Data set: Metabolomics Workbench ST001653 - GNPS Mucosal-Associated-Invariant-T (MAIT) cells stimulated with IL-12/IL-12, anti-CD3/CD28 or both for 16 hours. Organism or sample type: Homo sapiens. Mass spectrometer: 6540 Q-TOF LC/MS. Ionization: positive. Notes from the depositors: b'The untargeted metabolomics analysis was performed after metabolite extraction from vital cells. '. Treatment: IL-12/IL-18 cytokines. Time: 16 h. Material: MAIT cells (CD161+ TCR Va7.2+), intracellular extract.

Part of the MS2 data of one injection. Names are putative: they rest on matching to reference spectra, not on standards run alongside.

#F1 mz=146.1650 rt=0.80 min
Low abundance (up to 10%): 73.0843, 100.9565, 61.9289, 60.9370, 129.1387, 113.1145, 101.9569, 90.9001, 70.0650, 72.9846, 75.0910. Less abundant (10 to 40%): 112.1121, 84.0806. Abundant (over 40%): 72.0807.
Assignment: Level 2: spermidine | C7H19N3 | [M+H]+ | NCCCCNCCCN

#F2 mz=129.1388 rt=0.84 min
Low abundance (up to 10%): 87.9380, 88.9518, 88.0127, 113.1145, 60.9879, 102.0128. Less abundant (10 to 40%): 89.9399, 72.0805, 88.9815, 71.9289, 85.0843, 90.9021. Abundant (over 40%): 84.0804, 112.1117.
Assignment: The ion is C7H17N2+. Possibly formed in the source. Confidence 1.00.

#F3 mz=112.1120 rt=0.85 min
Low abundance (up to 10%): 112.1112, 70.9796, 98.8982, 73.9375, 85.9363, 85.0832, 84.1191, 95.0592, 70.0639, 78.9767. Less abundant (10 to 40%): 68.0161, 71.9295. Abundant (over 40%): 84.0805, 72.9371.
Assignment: The ion is C7H14N+. Possibly formed in the source. Confidence 1.00.

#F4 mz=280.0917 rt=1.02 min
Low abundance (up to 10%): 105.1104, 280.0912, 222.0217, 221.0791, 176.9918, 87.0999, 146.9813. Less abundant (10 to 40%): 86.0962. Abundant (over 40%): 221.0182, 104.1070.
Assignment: The precursor loses C3H9N (trimethylamine) to 221.0182. Marker ions: 104.1070 choline. Neutral formula C8H20NO6P ([M+Na]+); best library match Glycero-3-phosphocholine, SMILES C[N+](C)(C)CCOP(=O)([O-])OCC(O)CO.

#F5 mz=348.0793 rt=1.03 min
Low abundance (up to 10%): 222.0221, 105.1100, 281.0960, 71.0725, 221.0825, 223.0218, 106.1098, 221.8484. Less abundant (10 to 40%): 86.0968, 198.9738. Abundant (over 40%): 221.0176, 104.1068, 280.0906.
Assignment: C16H15FN3O3S+ fits the precursor and fragments; [M+H]+ of C16H14FN3O3S. Structure not assigned.

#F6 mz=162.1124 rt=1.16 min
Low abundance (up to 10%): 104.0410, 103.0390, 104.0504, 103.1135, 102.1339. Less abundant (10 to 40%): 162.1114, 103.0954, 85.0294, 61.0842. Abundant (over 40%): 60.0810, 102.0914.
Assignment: The ion is C7H16NO3+. Confidence 1.00.

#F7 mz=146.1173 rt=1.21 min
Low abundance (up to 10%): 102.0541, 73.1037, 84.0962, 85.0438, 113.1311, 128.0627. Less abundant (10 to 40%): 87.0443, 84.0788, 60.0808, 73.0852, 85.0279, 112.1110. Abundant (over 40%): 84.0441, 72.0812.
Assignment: The ion is C7H16NO2+. Confidence 0.99.

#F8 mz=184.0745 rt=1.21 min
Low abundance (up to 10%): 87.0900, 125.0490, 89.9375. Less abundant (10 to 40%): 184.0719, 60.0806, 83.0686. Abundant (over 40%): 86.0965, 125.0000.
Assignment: Main product ions: 125.0000 C2H6O4P+, 86.0965 C5H12N+, 60.0806 C3H10N+. Best structure, with high confidence: Phosphocholine, C[N+](C)(C)CCOP(=O)([O-])O (C5H15NO4P, [M]+). Confidence 0.95.
Ranked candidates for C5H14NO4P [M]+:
Phosphocholine, C[N+](C)(C)CCOP(=O)([O-])O: 95%
not listed: 5%

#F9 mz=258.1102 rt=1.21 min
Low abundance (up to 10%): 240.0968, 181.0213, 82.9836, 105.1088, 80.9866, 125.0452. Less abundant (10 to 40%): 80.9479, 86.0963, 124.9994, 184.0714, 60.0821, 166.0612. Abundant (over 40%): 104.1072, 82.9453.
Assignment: The ion is C8H21NO6P+. Likely class: Glycerophospholipids. Confidence 1.00.

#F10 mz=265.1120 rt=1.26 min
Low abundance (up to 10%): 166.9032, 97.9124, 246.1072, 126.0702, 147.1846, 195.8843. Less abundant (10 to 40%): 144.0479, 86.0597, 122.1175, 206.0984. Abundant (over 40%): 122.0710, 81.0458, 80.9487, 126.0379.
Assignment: Fragments: 144.0479 C6H10NOS+, 126.0379 C6H8NS+, 122.0710 C6H8N3+, 86.0597 C4H8NO+. The ion is C12H17N4OS+. Confidence 0.99.

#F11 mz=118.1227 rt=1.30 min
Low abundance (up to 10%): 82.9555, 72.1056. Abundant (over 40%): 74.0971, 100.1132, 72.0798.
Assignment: Best structure, with high confidence: N,N-Diethylethanolamine, CCN(CC)CCO (C6H15NO, [M+H]+). Confidence 0.94.
Ranked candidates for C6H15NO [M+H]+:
N,N-Diethylethanolamine, CCN(CC)CCO: 94%
not listed: 6%

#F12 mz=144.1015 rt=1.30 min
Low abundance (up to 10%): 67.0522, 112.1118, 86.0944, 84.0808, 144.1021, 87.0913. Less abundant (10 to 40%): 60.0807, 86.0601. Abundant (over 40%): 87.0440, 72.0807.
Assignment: The ion is C7H14NO2+. Confidence 0.99.
